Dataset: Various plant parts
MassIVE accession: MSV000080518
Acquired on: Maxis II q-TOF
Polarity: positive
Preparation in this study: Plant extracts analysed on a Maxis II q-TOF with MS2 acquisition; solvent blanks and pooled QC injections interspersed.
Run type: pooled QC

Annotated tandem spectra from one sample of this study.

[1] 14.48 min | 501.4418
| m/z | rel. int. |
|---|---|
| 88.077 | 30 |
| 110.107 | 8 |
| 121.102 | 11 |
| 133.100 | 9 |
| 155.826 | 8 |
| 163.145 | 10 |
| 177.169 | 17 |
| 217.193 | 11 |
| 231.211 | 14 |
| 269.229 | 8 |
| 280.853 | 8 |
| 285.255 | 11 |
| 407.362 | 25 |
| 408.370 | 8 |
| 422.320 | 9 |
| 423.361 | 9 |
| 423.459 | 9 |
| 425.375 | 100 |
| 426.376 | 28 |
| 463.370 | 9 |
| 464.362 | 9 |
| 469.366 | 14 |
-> Ion formula C32H57N2O2+; adduct and structure open. Another ion of the same compound would help confirm this. (p = 0.96).
Fragment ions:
425.375 C30H49O+ (loss of C2H8N2O)
423.361 C30H47O+ (loss of C2H10N2O)
231.211 C17H27+
217.193 C16H25+
163.145 C7H19N2O2+
133.100 C10H13+
121.102 C9H13+
88.077 C4H10NO+

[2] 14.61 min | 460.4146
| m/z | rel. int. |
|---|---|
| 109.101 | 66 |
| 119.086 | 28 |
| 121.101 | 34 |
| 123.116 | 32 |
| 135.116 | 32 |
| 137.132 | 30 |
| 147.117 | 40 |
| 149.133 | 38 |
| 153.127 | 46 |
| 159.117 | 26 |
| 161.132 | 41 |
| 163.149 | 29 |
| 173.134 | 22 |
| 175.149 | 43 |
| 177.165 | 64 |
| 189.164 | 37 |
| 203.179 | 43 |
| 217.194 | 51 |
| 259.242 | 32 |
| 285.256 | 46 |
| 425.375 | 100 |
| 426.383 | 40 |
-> Likely formula C30H50O2 ([M+NH4]+, ion C30H54NO2+). (p = 0.96).
Fragment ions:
425.375 C30H49O+ (loss of H2O + NH3)
285.256 C21H33+
259.242 C19H31+
217.194 C16H25+
203.179 C15H23+
189.164 C14H21+
177.165 C13H21+
175.149 C13H19+
173.134 C13H17+
163.149 C12H19+
161.132 C12H17+
159.117 C12H15+
153.127 C10H17O+
149.133 C11H17+
147.117 C11H15+
137.132 C10H17+
135.116 C10H15+
123.116 C9H15+
121.101 C9H13+
119.086 C9H11+
109.101 C8H13+

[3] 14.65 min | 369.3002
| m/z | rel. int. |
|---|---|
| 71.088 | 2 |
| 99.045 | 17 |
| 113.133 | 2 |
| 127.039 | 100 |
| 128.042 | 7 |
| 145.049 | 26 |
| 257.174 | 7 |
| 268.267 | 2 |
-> Likely formula C22H40O4 ([M+H]+, ion C22H41O4+). Class: Fatty Acyls. (p = 0.97).
Fragment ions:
257.174 C14H25O4+
145.049 C6H9O4+
127.039 C6H7O3+
99.045 C5H7O2+

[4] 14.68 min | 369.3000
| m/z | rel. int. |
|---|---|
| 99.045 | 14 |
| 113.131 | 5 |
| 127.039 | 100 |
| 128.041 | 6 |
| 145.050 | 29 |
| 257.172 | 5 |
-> Likely formula C22H40O4 ([M+H]+, ion C22H41O4+). (p = 0.97).
Fragment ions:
257.172 C14H25O4+
145.050 C6H9O4+
127.039 C6H7O3+
113.131 C8H17+
99.045 C5H7O2+

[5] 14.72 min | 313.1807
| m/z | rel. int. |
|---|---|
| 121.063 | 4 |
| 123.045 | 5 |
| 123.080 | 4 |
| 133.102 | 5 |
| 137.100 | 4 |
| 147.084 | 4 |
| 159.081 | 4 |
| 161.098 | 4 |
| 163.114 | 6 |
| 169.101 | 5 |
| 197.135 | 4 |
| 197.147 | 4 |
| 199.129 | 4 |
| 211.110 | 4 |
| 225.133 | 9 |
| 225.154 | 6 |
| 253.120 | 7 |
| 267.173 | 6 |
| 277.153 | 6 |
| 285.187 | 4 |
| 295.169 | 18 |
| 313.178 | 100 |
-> Ion formula C20H25O3+; adduct and structure open. (p = 0.92).
Fragment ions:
313.178 C20H25O3+ (precursor)
295.169 C20H23O2+ (loss of H2O)
285.187 C19H25O2+ (loss of CO)
267.173 C19H23O+ (loss of CH2O2)
253.120 C17H17O2+ (loss of C3H8O)
211.110 C15H15O+
169.101 C13H13+
159.081 C11H11O+
133.102 C10H13+
123.080 C8H11O+
123.045 C7H7O2+
121.063 C8H9O+

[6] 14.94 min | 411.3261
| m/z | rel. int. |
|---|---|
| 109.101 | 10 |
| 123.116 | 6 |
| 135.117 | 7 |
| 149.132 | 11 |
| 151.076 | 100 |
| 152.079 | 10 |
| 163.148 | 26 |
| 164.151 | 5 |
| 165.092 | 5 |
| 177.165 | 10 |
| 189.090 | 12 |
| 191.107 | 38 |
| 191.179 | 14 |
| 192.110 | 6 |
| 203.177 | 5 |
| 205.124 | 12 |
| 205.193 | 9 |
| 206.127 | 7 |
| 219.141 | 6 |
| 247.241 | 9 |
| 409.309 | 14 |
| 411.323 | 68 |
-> Ion formula C28H43O2+; adduct and structure open. (p = 1.00).
Fragment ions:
411.323 C28H43O2+ (precursor)
247.241 C18H31+
205.193 C15H25+
205.124 C13H17O2+
203.177 C15H23+
191.179 C14H23+
191.107 C12H15O2+
189.090 C12H13O2+
177.165 C13H21+
165.092 C10H13O2+
163.148 C12H19+
151.076 C9H11O2+
149.132 C11H17+
135.117 C10H15+
123.116 C9H15+
109.101 C8H13+

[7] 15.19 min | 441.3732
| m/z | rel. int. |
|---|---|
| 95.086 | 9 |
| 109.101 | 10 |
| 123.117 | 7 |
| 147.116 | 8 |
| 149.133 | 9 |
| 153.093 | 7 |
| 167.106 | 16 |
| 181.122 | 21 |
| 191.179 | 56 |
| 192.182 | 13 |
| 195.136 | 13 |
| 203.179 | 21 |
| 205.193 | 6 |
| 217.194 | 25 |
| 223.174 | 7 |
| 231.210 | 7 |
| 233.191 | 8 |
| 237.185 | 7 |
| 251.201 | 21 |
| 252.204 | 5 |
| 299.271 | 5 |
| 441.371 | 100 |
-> Ion formula C30H49O2+; adduct and structure open. (p = 1.00).
Fragment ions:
441.371 C30H49O2+ (precursor)
299.271 C22H35+
251.201 C16H27O2+
237.185 C15H25O2+
233.191 C16H25O+
231.210 C17H27+
217.194 C16H25+
205.193 C15H25+
203.179 C15H23+
195.136 C12H19O2+
191.179 C14H23+
181.122 C11H17O2+
167.106 C10H15O2+
149.133 C11H17+
147.116 C11H15+
123.117 C9H15+
109.101 C8H13+
95.086 C7H11+

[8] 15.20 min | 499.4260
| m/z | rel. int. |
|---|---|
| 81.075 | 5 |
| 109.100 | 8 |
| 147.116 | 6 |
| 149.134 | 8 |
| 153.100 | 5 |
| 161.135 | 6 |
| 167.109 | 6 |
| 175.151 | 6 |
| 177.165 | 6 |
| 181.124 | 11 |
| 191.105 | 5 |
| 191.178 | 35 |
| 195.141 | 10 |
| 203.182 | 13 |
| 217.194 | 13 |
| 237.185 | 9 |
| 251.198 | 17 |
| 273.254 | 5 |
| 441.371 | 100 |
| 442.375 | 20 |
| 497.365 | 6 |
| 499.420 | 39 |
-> Ion formula C32H55N2O2+; adduct and structure open. Another ion of the same compound would help confirm this. (p = 0.94).
Fragment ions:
499.420 C32H55N2O2+ (precursor)
441.371 C30H49O2+ (loss of C2H6N2)
273.254 C15H33N2O2+
251.198 C16H27O2+
237.185 C15H25O2+
217.194 C16H25+
191.178 C14H23+
191.105 C12H15O2+
181.124 C11H17O2+
177.165 C13H21+
149.134 C11H17+
147.116 C11H15+
109.100 C8H13+

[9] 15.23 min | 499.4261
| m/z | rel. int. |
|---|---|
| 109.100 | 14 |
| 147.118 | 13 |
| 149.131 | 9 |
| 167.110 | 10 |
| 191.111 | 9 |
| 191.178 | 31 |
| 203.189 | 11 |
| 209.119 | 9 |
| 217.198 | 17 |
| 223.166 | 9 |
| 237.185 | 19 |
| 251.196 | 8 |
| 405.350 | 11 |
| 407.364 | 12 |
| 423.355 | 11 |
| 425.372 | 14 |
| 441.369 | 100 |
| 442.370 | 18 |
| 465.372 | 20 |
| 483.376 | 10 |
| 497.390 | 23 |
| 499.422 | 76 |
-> Ion formula C32H55N2O2+; adduct and structure open. Another ion of the same compound would help confirm this. (p = 0.96).
Fragment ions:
499.422 C32H55N2O2+ (precursor)
441.369 C30H49O2+ (loss of C2H6N2)
237.185 C15H25O2+
223.166 C14H23O2+
191.178 C14H23+
149.131 C11H17+
147.118 C11H15+
109.100 C8H13+

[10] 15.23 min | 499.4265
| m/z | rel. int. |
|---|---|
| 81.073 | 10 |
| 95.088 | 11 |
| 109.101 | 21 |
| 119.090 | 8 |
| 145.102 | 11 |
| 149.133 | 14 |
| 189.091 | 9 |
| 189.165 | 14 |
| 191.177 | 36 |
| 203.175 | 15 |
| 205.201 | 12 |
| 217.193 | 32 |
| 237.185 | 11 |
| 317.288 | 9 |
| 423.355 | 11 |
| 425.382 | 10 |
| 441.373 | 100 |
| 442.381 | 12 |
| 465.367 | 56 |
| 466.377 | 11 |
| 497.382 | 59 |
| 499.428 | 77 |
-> Ion formula C32H55N2O2+; adduct and structure open. Another ion of the same compound would help confirm this. (p = 0.97).
Fragment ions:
499.428 C32H55N2O2+ (precursor)
441.373 C30H49O2+ (loss of C2H6N2)
425.382 C30H49O+ (loss of C2H6N2O)
237.185 C15H25O2+
203.175 C10H23N2O2+
189.165 C14H21+
189.091 C12H13O2+
149.133 C11H17+
145.102 C11H13+
109.101 C8H13+

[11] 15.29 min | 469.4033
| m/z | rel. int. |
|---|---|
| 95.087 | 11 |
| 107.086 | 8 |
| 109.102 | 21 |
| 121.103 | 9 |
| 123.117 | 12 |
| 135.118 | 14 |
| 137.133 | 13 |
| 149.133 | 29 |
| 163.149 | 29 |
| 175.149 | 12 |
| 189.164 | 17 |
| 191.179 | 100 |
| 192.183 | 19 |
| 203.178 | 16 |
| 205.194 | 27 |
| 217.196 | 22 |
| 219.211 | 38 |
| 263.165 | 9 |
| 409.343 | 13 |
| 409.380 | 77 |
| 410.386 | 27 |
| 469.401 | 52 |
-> Ion formula C32H53O2+; adduct and structure open. (p = 0.99).
Fragment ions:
469.401 C32H53O2+ (precursor)
409.380 C30H49+ (loss of C2H4O2)
409.343 C29H45O+ (loss of C3H8O)
219.211 C16H27+
217.196 C16H25+
205.194 C15H25+
203.178 C15H23+
191.179 C14H23+
189.164 C14H21+
175.149 C13H19+
163.149 C12H19+
149.133 C11H17+
137.133 C10H17+
135.118 C10H15+
123.117 C9H15+
109.102 C8H13+
107.086 C8H11+
95.087 C7H11+

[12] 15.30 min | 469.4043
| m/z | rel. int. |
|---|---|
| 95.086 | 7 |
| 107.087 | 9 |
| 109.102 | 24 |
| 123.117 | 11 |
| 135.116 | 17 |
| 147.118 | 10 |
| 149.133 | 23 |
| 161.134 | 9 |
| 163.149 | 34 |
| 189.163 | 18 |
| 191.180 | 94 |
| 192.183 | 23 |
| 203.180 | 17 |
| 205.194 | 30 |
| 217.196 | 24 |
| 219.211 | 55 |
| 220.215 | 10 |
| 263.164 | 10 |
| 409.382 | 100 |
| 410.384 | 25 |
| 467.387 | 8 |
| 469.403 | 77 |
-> Ion formula C32H53O2+; adduct and structure open. Class: Prenol lipids. (p = 0.99).
Fragment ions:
469.403 C32H53O2+ (precursor)
409.382 C30H49+ (loss of C2H4O2)
219.211 C16H27+
217.196 C16H25+
205.194 C15H25+
203.180 C15H23+
191.180 C14H23+
189.163 C14H21+
163.149 C12H19+
161.134 C12H17+
149.133 C11H17+
147.118 C11H15+
135.116 C10H15+
123.117 C9H15+
109.102 C8H13+
107.087 C8H11+
95.086 C7H11+
